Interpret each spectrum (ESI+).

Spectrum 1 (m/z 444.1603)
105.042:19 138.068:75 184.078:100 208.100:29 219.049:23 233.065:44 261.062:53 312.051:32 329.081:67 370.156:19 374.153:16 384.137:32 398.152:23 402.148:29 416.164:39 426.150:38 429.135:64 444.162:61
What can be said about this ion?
Formula C20H19F2N7O3 ([M+H]+), rings plus double bonds: 14. No structure assigned. Elutes at 5.0 min.
Assigned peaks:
444.162 precursor
429.135 C19H17F2N7O3+•
426.150 C20H18F2N7O2+
416.164 C19H20F2N7O2+
402.148 C18H18F2N7O2+
398.152 C19H18F2N7O+
384.137 C18H16F2N7O+
329.081 C14H10FN6O3+
312.051 C14H7FN5O3+
261.062 C9H7N7O3+•
184.078 C6H12F2NO3+
138.068 C3H9FN3O2+

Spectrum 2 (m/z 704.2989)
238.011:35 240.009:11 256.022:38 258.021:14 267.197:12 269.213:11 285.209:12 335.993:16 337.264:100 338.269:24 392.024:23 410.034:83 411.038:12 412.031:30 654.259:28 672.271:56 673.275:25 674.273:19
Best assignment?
Formula C34H38FN9O7 ([M+H]+), rings plus double bonds: 20. No structure assigned. Elutes at 5.8 min.
Assigned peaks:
672.271 C33H35FN9O6+
654.259 C33H33FN9O5+
269.213 C14H26FN4+

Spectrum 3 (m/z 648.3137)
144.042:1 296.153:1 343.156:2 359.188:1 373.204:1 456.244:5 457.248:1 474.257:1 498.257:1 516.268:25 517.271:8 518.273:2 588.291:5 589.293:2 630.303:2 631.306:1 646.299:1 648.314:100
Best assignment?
Formula only (level 4): C31H40F3N7O5, [M+H]+. Elutes at 2.5 min.
Assigned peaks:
648.314 precursor
630.303 C31H39F3N7O4+
588.291 C29H37F3N7O3+

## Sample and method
Species: Cortinarius cacaocolor
Instrument: impact HD
Material: mushroom fruiting body tissue
Extract: methanol
Setting: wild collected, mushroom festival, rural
Data set: Mount Pisgah Mushrooms 2019 Samples
